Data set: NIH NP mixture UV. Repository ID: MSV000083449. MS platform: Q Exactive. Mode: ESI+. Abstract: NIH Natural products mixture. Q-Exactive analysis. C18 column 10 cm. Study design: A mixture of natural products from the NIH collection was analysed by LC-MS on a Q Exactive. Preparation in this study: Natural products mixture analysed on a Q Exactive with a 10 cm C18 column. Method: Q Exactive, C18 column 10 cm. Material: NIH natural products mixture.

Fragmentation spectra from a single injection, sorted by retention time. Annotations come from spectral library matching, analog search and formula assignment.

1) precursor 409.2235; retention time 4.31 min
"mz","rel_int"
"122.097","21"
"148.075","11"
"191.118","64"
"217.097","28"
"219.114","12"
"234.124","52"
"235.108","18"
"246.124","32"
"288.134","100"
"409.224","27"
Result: C23H29N4O3+; most likely C23H28N4O3 as [M+H]+. No structure assigned. Likely class: Lupin alkaloids. Estimated probability 1.00.
Chance of each structure for C23H28N4O3 [M+H]+: Cc1ccc(NC(=O)CCNC(=O)N2CC3CC(C2)c2cccc(=O)n2C3)c(C)c1: 6%; Cc1ccc(C)c(NC(=O)CCNC(=O)N2CC3CC(C2)c2cccc(=O)n2C3)c1: 4%; other: 90%
Peak formulas, by exact mass: 122.097 C8H12N+; 148.075 C9H10NO+; 191.118 C11H15N2O+; 217.097 C12H13N2O2+ (loss of C11H16N2O); 219.114 C12H15N2O2+ (loss of C11H14N2O); 234.124 C12H16N3O2+ (loss of C11H13NO); 235.108 C12H15N2O3+ (loss of C11H14N2); 246.124 C13H16N3O2+ (loss of C10H13NO); 288.134 C15H18N3O3+ (loss of C8H11N); 409.224 precursor

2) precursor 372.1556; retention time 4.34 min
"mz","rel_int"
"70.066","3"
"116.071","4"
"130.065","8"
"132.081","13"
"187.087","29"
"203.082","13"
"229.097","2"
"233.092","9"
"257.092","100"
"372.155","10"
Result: C19H21N3O5, [M+H]+: O=C(O)C1CCCN1C(=O)CCN1C(=O)C2Cc3ccccc3CN2C1=O or an isomer (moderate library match). Ambiguous: O=C(O)C1CCCN1C(=O)CCn1c(O)c2n(c1=O)Cc1ccccc1C2 fits too. Class: Organic acids and derivatives > Carboxylic acids and derivatives.
Peak formulas, by exact mass: 116.071 C5H10NO2+; 130.065 C9H8N+; 132.081 C9H10N+; 187.087 C11H11N2O+ (loss of C8H11NO4); 203.082 C11H11N2O2+ (loss of C8H11NO3); 229.097 C13H13N2O2+ (loss of C6H9NO3); 233.092 C12H13N2O3+ (loss of C7H9NO2); 257.092 C14H13N2O3+ (loss of C5H9NO2); 372.155 precursor

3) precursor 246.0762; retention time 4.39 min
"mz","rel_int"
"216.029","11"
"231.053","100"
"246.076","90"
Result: C13H12NO4+; most likely C13H11NO4 as [M+H]+. No structure assigned. Likely class: Quinolines and derivatives. Estimated probability 0.94.
Chance of each structure for C13H11NO4 [M+H]+: Haplopine, COc1c2ccoc2nc2c(OC)c(O)ccc12: 44%; 4,7-Dimethoxyfuro[2,3-b]quinolin-8-ol, COc1ccc2c(OC)c3ccoc3nc2c1O: 5%; COc1cc2c(OC)c3ccoc3nc2cc1O: 4%; other: 47%
Peak formulas, by exact mass: 216.029 C11H6NO4+ (loss of C2H6); 231.053 C12H9NO4+•; 246.076 precursor

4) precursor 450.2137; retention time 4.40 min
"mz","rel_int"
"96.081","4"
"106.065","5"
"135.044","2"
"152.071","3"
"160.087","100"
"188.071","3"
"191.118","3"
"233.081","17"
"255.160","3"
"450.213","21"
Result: [M+H]+ of C24H27N5O4; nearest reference O=C(CCCCCNC(=O)N1CCn2c1nc1ccccc12)NC(C(=O)O)c1ccccc1, or a close isomer. (Organic acids and derivatives > Carboxylic acids and derivatives).
Peak formulas, by exact mass: 96.081 C6H10N+; 106.065 C7H8N+; 135.044 C8H7O2+; 152.071 C8H10NO2+; 160.087 C9H10N3+; 450.213 precursor

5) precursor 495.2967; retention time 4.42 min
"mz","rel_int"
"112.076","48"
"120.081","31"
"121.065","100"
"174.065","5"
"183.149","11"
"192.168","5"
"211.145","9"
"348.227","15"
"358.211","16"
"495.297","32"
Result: C28H38N4O4, [M+H]+, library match (level 2). SMILES COc1ccc(CNC(=O)C(NC(=O)C2CCN(C(=O)C(N)Cc3ccccc3)CC2)C(C)C)cc1. (Carboxylic acids and derivatives).
Peak formulas, by exact mass: 112.076 C6H10NO+; 120.081 C8H10N+ phenylalanine immonium; 121.065 C8H9O+ methoxybenzyl; 183.149 C10H19N2O+; 348.227 C19H30N3O3+ from *N1CCC(C(=O)NC(C(=O)NCc2ccc(OC)cc2)C(C)C)CC1; 495.297 precursor

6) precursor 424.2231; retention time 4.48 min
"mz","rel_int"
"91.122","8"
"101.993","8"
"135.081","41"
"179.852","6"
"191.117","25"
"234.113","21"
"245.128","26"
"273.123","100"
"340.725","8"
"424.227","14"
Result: C24H30N3O4+; most likely C24H29N3O4 as [M+H]+. No structure assigned. Likely class: Lupin alkaloids. Estimated probability 0.99.
Chance of each structure for C24H29N3O4 [M+H]+: COc1ccccc1CCNC(=O)CCC(=O)N1CC2CC(C1)c1cccc(=O)n1C2: 19%; COc1ccc(CCNC(=O)CCC(=O)N2CC3CC(C2)c2cccc(=O)n2C3)cc1: 8%; other: 73%
Peak formulas, by exact mass: 135.081 C9H11O+; 191.117 C11H15N2O+; 234.113 C13H16NO3+ (loss of C11H14N2O); 245.128 C14H17N2O2+ (loss of C10H13NO2); 273.123 C15H17N2O3+ (loss of C9H13NO); 424.227 precursor

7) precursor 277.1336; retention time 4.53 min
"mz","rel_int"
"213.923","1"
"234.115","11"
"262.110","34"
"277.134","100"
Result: Ion formula C18H17N2O+; adduct and structure open. Likely class: Indoles and derivatives. Estimated probability 1.00.
Peak formulas, by exact mass: 234.115 C16H14N2+•; 262.110 C17H14N2O+•; 277.134 precursor

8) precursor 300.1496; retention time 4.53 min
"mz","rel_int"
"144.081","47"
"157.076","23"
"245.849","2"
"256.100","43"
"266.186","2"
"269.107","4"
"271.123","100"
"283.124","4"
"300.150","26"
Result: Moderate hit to Komarovicine, c1cnc2c(C3NCCc4c3[nH]c3ccccc43)cccc2c1; C20H17N3 as [M+H]+. The formula is firmer than the structure. Compound class: Harmala alkaloids.
Peak formulas, by exact mass: 144.081 C10H10N+ (loss of C10H8N2); 157.076 C10H9N2+ (loss of C10H9N); 256.100 C18H12N2+•; 269.107 C19H13N2+ (loss of CH5N); 271.123 C19H15N2+ (loss of CH3N); 300.150 precursor

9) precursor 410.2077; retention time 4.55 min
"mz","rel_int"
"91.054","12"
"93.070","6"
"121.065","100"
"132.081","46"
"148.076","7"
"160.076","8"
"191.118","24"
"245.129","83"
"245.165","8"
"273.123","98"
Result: COc1ccccc1CNC(=O)CCC(=O)N1CC2CC(C1)c1cccc(=O)n1C2 or a close isomer (C23H27N3O4, [M+H]+). Likely class: Lupin alkaloids. Estimated probability 0.98.
Chance of each structure for C23H27N3O4 [M+H]+: COc1ccccc1CNC(=O)CCC(=O)N1CC2CC(C1)c1cccc(=O)n1C2: 33%; other: 67%
Peak formulas, by exact mass: 91.054 C7H7+; 93.070 C7H9+; 121.065 C8H9O+; 132.081 C9H10N+; 148.076 C9H10NO+; 160.076 C10H10NO+; 191.118 C11H15N2O+; 245.129 C14H17N2O2+ (loss of C9H11NO2); 245.165 C15H21N2O+ (loss of C8H7NO3); 273.123 C15H17N2O3+ (loss of C8H11NO)

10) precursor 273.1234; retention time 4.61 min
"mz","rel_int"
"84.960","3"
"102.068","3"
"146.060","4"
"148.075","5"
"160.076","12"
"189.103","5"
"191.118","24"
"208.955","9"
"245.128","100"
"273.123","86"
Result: Ion formula C15H17N2O3+; adduct and structure open. Possibly formed in the source. Estimated probability 0.99.
Peak formulas, by exact mass: 148.075 C9H10NO+ (loss of C6H7NO2); 160.076 C10H10NO+ (loss of C5H7NO2); 189.103 C11H13N2O+ (loss of C4H4O2); 191.118 C11H15N2O+ (loss of C4H2O2); 245.128 C14H17N2O2+ (loss of CO); 273.123 precursor

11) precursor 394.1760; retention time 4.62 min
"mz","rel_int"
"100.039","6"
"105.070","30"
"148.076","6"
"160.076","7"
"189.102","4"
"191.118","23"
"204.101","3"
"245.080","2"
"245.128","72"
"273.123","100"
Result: C22H24N3O4+; most likely C22H23N3O4 as [M+H]+. No structure assigned. Estimated probability 0.85.
Peak formulas, by exact mass: 100.039 C4H6NO2+; 105.070 C8H9+; 148.076 C9H10NO+; 160.076 C10H10NO+; 191.118 C11H15N2O+; 245.128 C14H17N2O2+ (loss of C8H7NO2); 273.123 C15H17N2O3+ (loss of C7H7NO)

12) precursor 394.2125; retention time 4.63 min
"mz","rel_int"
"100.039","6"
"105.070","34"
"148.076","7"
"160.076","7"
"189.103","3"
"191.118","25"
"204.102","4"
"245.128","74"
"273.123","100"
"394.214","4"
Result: [M+H]+ of C23H27N3O3; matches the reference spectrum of CC(NC(=O)CCC(=O)N1CC2CC(C1)c1cccc(=O)n1C2)c1ccccc1. Ambiguous: O=C(CCC(=O)N1CC2CC(C1)c1cccc(=O)n1C2)NCCc1ccccc1 fits too. (Alkaloids and derivatives / Lupin alkaloids).
Peak formulas, by exact mass: 100.039 C4H6NO2+; 105.070 C8H9+; 148.076 C9H10NO+; 160.076 C10H10NO+; 189.103 C11H13N2O+; 191.118 C11H15N2O+; 204.102 C12H14NO2+ (loss of C11H14N2O); 245.128 C14H17N2O2+ (loss of C9H11NO); 273.123 C15H17N2O3+ (loss of C8H11N); 394.214 precursor
